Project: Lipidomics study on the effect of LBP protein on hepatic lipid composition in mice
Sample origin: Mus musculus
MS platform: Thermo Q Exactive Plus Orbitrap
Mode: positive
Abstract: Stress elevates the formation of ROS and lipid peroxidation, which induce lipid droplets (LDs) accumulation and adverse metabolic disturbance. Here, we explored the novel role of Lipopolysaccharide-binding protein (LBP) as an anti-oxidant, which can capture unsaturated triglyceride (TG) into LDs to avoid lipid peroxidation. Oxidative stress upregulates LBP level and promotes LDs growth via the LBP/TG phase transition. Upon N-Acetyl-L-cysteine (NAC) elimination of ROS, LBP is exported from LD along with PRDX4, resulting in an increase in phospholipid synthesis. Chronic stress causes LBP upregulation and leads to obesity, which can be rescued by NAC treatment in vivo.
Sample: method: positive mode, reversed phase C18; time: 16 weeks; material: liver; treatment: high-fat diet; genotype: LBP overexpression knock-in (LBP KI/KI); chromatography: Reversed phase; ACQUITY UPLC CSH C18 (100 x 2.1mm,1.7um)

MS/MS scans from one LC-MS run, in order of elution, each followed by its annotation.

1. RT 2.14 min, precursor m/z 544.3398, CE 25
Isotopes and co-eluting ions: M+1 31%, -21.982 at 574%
86.0974:10[C5H12N+] 104.1078:68[C5H14NO+] 146.9824:19[C2H5NaO4P+] 184.0742:21 339.2903:10[C19H40NaO3+] 485.2658:100[C23H43NaO7P+ loss of C3H9N] 544.3396:35[C26H52NNaO7P+ precursor]
-> Composition C26H52NNaO7P+; not identified further. Likely class: Glycerophospholipids.

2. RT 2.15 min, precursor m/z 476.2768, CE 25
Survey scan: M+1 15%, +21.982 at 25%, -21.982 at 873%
120.9668:4 145.9985:2[C2H6NNaO3P+] 195.0034:3 313.2749:13 415.2238:20[C19H37NaO6P+ loss of C2H7NO] 433.2343:100[C19H39NaO7P+ loss of C2H5N] 476.2781:23[C21H44NNaO7P+ precursor]
-> [M+Na]+ of LPE 16:0, C21H44NO7P; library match, given at the level the spectrum supports. Belongs to lysophosphatidylethanolamine.

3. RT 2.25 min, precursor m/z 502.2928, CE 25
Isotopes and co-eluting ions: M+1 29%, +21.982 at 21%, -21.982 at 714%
120.9669:3 164.0093:2[C2H8NNaO4P+] 195.0039:3[C3H9NaO6P+] 339.2906:10[C19H40NaO3+] 361.2764:4 441.2397:20[C21H39NaO6P+ loss of C2H7NO] 459.2503:100[C21H41NaO7P+ loss of C2H5N] 459.3065:2 467.3740:2 502.2920:26[C23H46NNaO7P+ precursor]
-> Lipid LPE 18:1 (C23H46NO7P, [M+Na]+), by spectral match. Class: lysophosphatidylethanolamine.

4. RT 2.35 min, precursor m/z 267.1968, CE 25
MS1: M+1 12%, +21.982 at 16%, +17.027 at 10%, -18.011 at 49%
81.0708:17[C6H9+] 95.0865:28[C7H11+] 109.1020:16[C8H13+] 121.1021:15[C9H13+] 122.0722:33 123.0813:13[C8H11O+] 133.1020:14[C10H13+] 147.1179:15[C11H15+] 151.1127:12[C10H15O+] 213.1648:11[C16H21+ loss of 3 H2O] 221.1912:17[C15H25O+ loss of CH2O2] 239.2012:19 249.1859:80[C16H25O2+ loss of H2O] 267.1962:100[C16H27O3+ precursor]
-> Composition C16H27O3+; not identified further.

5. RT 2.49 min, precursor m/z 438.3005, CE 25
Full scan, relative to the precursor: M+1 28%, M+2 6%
89.0607:20 133.0867:28 239.1503:45 266.2856:100[C18H36N+] 284.2963:58[C18H38NO+] 420.2884:33 424.3741:9 438.2983:65[C21H45NO6P+ precursor]
-> [M+H]+ of C21H44NO6P. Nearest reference: LPE O-16:1; the fit is partial. Compound class: ether lysophosphatidylethanolamine.

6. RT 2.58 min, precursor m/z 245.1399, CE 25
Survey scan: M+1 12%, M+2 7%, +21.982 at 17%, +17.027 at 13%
83.0864:29[C6H11+] 97.1021:46[C7H13+] 107.0861:19[C8H11+] 111.0451:18[C6H7O2+] 113.9650:18 121.1020:22[C9H13+] 125.0970:64[C8H13O+] 133.1024:24[C10H13+] 147.1182:23[C11H15+ loss of CH6O5] 161.1334:32 189.1129:100[C9H17O4+ loss of C3H4O] 203.1290:18[C10H19O4+ loss of C2H2O] 227.1288:19[C12H19O4+ loss of H2O] 245.1381:98[C12H21O5+ precursor]
-> Composition C12H21O5+; not identified further.

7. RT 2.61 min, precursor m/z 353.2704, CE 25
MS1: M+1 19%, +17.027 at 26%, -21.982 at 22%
81.0709:56[C6H9+] 83.0867:32[C6H11+] 95.0866:76[C7H11+] 109.1020:34[C8H13+] 123.1172:35[C9H15+] 135.1178:48[C10H15+] 153.1285:32[C10H17O+] 164.9230:27 240.8907:27 279.2335:62[C18H31O2+ loss of C3H6O2] 293.2106:30 306.9080:35 336.3007:39 353.2709:100[C21H37O4+ precursor]
-> Composition C21H37O4+; not identified further.

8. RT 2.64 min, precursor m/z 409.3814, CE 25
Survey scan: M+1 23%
80.9490:4 109.1021:6[C8H13+] 144.8922:3 154.1233:100[C9H16NO+] 171.1499:99[C9H19N2O+] 304.8550:4 392.8449:4 409.3826:8[C25H49N2O2+ precursor]
-> Likely formula C25H48N2O2 ([M+H]+, ion C25H49N2O2+).

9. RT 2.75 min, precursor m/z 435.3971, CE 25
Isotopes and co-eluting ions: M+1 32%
109.1019:3 154.1233:91[C9H16NO+] 171.1499:100[C9H19N2O+] 418.3725:5[C27H48NO2+ loss of NH3] 435.3979:7[C27H51N2O2+ precursor]
-> Composition C27H51N2O2+; not identified further.

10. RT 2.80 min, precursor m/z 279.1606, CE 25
80.9488:58 81.0708:43[C6H9+] 93.0705:15[C7H9+] 95.0864:50[C7H11+] 107.0862:20[C8H11+] 109.1022:34[C8H13+] 121.1021:32[C9H13+] 123.1178:21[C9H15+] 135.0811:12[C9H11O+] 135.1173:22[C10H15+] 137.1330:11[C10H17+] 149.0241:100[C8H5O3+] 243.2116:21 261.2226:31
-> Likely formula C16H22O4 ([M+H]+, ion C16H23O4+).
Candidates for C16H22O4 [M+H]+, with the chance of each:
0.15 Dibutyl phthalate, CCCCOC(=O)c1ccccc1C(=O)OCCCC
0.03 Octyl hydrogen phthalate, CCCCCCCCOC(=O)c1ccccc1C(=O)O
0.03 bis(prop-2-ynyl) decanedioate, C#CCOC(=O)CCCCCCCCC(=O)OCC#C
0.79 none of these

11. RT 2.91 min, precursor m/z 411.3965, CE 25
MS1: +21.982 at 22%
124.1130:4 149.9399:2 168.0243:2 182.8504:2 197.2012:3 227.0154:6 264.9688:2 363.2691:2 376.3579:5 393.3856:100[C25H49N2O+ loss of H2O] 394.3698:24[C25H48NO2+ loss of NH3] 411.3977:77[C25H51N2O2+ precursor]
-> Composition C25H51N2O2+; not identified further.

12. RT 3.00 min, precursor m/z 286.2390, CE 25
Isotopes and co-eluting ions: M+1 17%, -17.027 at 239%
81.0713:7[C6H9+] 95.0868:7[C7H11+] 107.0859:6[C8H11+] 113.0972:8[C7H13O+] 127.1128:6[C8H15O+] 135.1175:11[C10H15+] 141.1277:11[C9H17O+] 150.0143:8 155.1436:12[C10H19O+] 205.1963:11[C15H25+ loss of CH7NO3] 223.2068:20[C15H27O+ loss of CH5NO2] 233.1914:17[C16H25O+ loss of 2 H2O + NH3] 251.2016:100[C16H27O2+ loss of H2O + NH3] 269.2123:74[C16H29O3+ loss of NH3]
-> Likely formula C16H28O3 ([M+NH4]+, ion C16H32NO3+).

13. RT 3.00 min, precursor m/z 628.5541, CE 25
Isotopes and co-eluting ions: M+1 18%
89.0607:17 95.0870:13[C7H11+] 104.1080:100 105.1117:21 133.0869:22 154.9146:13 226.9509:36 263.2410:13 313.2750:84[C19H37O3+] 355.0699:20 355.2868:39[C21H39O4+] 383.3162:16 575.5079:31[C37H67O4+ loss of 2 H2O + NH3] 593.5158:43
-> Composition C37H74NO6+; not identified further. Likely class: Glycerolipids.

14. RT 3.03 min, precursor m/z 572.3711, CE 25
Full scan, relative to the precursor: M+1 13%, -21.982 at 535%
86.0974:9[C5H12N+] 104.1079:95[C5H14NO+] 146.9827:12[C2H5NaO4P+] 228.7570:8 299.2235:4[C17H31O4+] 332.1931:4 377.9751:4 383.3159:5[C21H44NaO4+] 439.3796:4[C25H52NaO4+] 513.2977:100[C25H47NaO7P+ loss of C3H9N] 526.2781:6 529.2378:15 542.0710:4 572.3686:41[C28H56NNaO7P+ precursor]
-> Likely formula C28H56NO7P ([M+Na]+, ion C28H56NNaO7P+). Likely class: Glycerophospholipids.

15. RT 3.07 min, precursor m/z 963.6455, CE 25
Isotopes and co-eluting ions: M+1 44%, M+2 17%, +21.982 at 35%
104.1084:7[C5H14NO+] 110.9176:3 155.0122:4 157.9043:3 216.0636:3 229.9831:3 296.7596:2 310.3124:7[C20H40NO+] 341.2717:2 341.3067:100[C21H41O3+] 421.2738:8 464.3180:32 465.2434:3 482.3263:50
-> Composition C46H97N2O14P2+; not identified further. Likely class: Glycerophospholipids.

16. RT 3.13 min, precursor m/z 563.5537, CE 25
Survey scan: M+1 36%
81.0708:4[C6H9+] 83.0865:7[C6H11+] 95.0864:6[C7H11+] 97.1020:8[C7H13+] 104.1079:10[C5H14NO+] 111.1177:7[C8H15+] 114.0920:4[C6H12NO+] 123.1174:4 135.1176:7[C10H15+] 149.1331:5[C11H17+] 247.2433:21[C18H31+] 265.2541:21[C18H33O+] 282.2804:100[C18H36NO+] 504.2573:5
-> Composition C36H71N2O2+; not identified further. Likely class: Fatty Acyls.

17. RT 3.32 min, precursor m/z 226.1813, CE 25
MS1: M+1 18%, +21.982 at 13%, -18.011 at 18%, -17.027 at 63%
81.0708:38[C6H9+] 83.0866:13[C6H11+] 93.0707:16[C7H9+] 95.0866:33[C7H11+] 107.0864:26[C8H11+] 121.1021:18[C9H13+] 131.0866:11[C10H11+ loss of C3H13NO2] 163.1485:35[C12H19+ loss of CH5NO2] 173.1333:57[C13H17+ loss of 2 H2O + NH3] 180.1749:36 191.1440:14[C13H19O+ loss of H2O + NH3] 208.1352:11 209.1550:19[C13H21O2+ loss of NH3] 226.1808:100[C13H24NO2+ precursor]
-> Composition C13H24NO2+; not identified further.

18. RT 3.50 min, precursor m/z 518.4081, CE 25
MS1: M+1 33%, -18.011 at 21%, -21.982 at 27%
104.1078:35 189.1132:28[C9H17O4+] 227.1289:62[C12H19O4+] 237.1664:10[C18H21+] 245.1400:41[C12H21O5+] 290.9485:10 313.2746:69 330.8443:9 341.2701:12[C20H37O4+] 459.2528:45 459.3164:11 475.2826:22 483.3711:100[C28H51O6+ loss of H2O + NH3] 497.7964:9
-> Composition C28H56NO7+; not identified further. Likely class: Glycerolipids.

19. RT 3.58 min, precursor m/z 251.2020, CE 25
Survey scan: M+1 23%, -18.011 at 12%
81.0706:25[C6H9+] 93.0703:12[C7H9+] 95.0865:27[C7H11+] 97.0657:16[C6H9O+] 107.0865:21[C8H11+] 109.1018:23[C8H13+] 121.1020:28[C9H13+] 123.1176:12[C9H15+] 127.1126:13 133.1019:17[C10H13+] 191.1796:13 215.1803:29[C16H23+ loss of 2 H2O] 233.1915:30[C16H25O+ loss of H2O] 251.2043:100[C16H27O2+ precursor]
-> [M+H]+ of C16H26O2. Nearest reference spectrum Sclareolide, CC1(C)CCCC2(C)C1CCC1(C)OC(=O)CC12; the fit is partial, so an isomer is as likely. Belongs to Organoheterocyclic compounds / Naphthofurans.

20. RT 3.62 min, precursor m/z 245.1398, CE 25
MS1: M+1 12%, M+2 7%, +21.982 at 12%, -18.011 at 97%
81.0706:30[C6H9+] 83.0863:39[C6H11+] 97.1020:61[C7H13+] 107.0868:15[C8H11+] 111.0449:15[C6H7O2+] 111.0810:21[C7H11O+] 125.0967:86[C8H13O+] 139.0754:14 163.1491:28 164.1523:24 171.1022:16[C9H15O3+ loss of C3H6O2] 182.1632:27 189.1128:89[C9H17O4+ loss of C3H4O] 245.1390:100[C12H21O5+ precursor]
-> Composition C12H21O5+; not identified further. May be an in-source fragment.

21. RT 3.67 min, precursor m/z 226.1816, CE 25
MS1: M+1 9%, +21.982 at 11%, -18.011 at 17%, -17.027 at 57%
81.0708:14[C6H9+] 83.0865:12[C6H11+] 95.0862:26[C7H11+] 107.0865:18[C8H11+] 121.1014:10[C9H13+] 131.0868:9[C10H11+ loss of C3H13NO2] 149.1331:8[C11H17+ loss of C2H7NO2] 163.1485:28 173.1334:31[C13H17+ loss of 2 H2O + NH3] 180.1753:31[C12H22N+ loss of CH2O2] 191.1441:9[C13H19O+ loss of H2O + NH3] 208.1334:13 209.1548:15[C13H21O2+ loss of NH3] 226.1807:100[C13H24NO2+ precursor]
-> Composition C13H24NO2+; not identified further.

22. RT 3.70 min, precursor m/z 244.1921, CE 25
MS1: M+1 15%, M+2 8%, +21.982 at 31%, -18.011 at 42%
81.0708:31[C6H9+] 83.0864:39[C6H11+] 85.0657:8[C5H9O+] 95.0862:15[C7H11+] 97.1022:36[C7H13+] 107.0862:15[C8H11+] 107.9673:12 111.0812:8[C7H11O+] 111.1174:10[C8H15+] 121.1019:18[C9H13+] 163.1489:100[C12H19+ loss of CH7NO3] 181.1594:86[C12H21O+ loss of CH5NO2] 226.1811:28[C13H24NO2+ loss of H2O] 244.1918:18[C13H26NO3+ precursor]
-> Composition C13H26NO3+; not identified further.

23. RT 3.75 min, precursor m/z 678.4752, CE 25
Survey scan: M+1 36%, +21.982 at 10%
86.0972:4 184.0742:100[C5H15NO4P+] 678.4745:11[C35H69NO9P+ precursor]
-> Composition C35H69NO9P+; not identified further. Likely class: Glycerophospholipids.

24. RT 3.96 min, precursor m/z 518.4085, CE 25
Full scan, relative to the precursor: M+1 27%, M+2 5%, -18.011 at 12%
104.1078:22 131.0548:8 144.8874:9 171.0200:8 189.1129:17[C9H17O4+] 227.1287:69[C12H19O4+] 245.1398:49[C12H21O5+] 294.7889:8 313.2749:72 330.8411:11 341.2670:11 403.4088:8 459.2497:38 483.3722:100[C28H51O6+ loss of H2O + NH3]
-> Composition C28H56NO7+; not identified further. Likely class: Glycerolipids.

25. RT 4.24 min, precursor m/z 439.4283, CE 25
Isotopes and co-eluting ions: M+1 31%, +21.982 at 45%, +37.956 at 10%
81.0708:5[C6H9+] 90.9774:4 102.1286:6[C6H16N+] 109.1023:3 125.0966:3 229.7350:3 268.3006:3 308.3323:4 378.4105:4 404.3905:8[C27H50NO+ loss of H2O + NH3] 421.3523:5 421.4173:100[C27H53N2O+ loss of H2O] 422.4012:23[C27H52NO2+ loss of NH3] 439.4284:73[C27H55N2O2+ precursor]
-> Composition C27H55N2O2+; not identified further.

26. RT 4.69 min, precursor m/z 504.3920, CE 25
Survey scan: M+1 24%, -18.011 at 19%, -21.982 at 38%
110.9273:14 160.0808:12 175.0968:15 213.1140:49[C11H17O4+] 217.0966:11 227.1319:46[C15H17NO+•] 231.1244:45[C11H19O5+] 313.2751:53[C19H37O3+] 371.9837:12 393.8569:14 461.2673:26 469.3573:100[C27H49O6+ loss of H2O + NH3]
-> Composition C27H54NO7+; not identified further. Likely class: Glycerolipids.

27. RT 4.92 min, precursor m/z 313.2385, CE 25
81.0709:64[C6H9+] 83.0864:48[C6H11+] 85.1021:41[C6H13+] 90.9776:38 95.0865:66[C7H11+] 109.1019:69[C8H13+] 111.1178:30[C8H15+] 121.1015:32[C9H13+] 123.1174:33[C9H15+] 217.1965:28[C16H25+ loss of C2H8O4] 227.8709:33 271.2278:100[C16H31O3+ loss of C2H2O] 277.2177:53[C18H29O2+ loss of 2 H2O] 295.2275:81
-> Composition C18H33O4+; not identified further.

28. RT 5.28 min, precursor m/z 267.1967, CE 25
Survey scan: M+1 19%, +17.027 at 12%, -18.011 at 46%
81.0710:22[C6H9+] 95.0864:30[C7H11+] 109.1022:18[C8H13+] 121.1021:18[C9H13+] 123.0816:13[C8H11O+] 133.1022:17[C10H13+] 135.1178:14[C10H15+] 147.1179:16[C11H15+] 165.1283:13[C11H17O+] 221.1909:22[C15H25O+ loss of CH2O2] 231.1754:15[C16H23O+ loss of 2 H2O] 239.2014:22 249.1861:100[C16H25O2+ loss of H2O] 267.1966:99[C16H27O3+ precursor]
-> Composition C16H27O3+; not identified further.

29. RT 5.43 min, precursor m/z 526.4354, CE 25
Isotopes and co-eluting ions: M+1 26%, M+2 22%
89.0608:73 96.8580:13 133.0865:100 168.0167:13 177.1131:28 327.2037:81[C14H31O8+] 381.3113:15
-> Likely formula C27H56O8 ([M+NH4]+, ion C27H60NO8+). Likely class: Organooxygen compounds.
Candidates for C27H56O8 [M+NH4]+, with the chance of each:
0.19 CCCCCCCCCCCCCOCCOCCOCCOCCOCCOCCOCCO
0.10 CCCCCCCCCCCC(C)OCCOCCOCCOCCOCCOCCOCCO (in silico)
0.71 none of these

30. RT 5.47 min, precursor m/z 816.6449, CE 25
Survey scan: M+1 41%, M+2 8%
85.1015:13[C6H13+] 87.0448:14[C4H7O2+] 89.0606:100[C4H9O2+] 110.9323:11 133.0869:77[C6H13O3+] 177.1124:23 184.0741:23[C9H12O4+•] 341.3447:13[C22H45O2+] 342.8303:10 530.3649:11
-> Likely formula C42H86O13 ([M+NH4]+, ion C42H90NO13+). Likely class: Organooxygen compounds.
Candidates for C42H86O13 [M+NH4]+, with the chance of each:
0.30 CCCCCCCCCCCCCCCCCCOCCOCCOCCOCCOCCOCCOCCOCCOCCOCCOCCOCCO
0.70 none of these
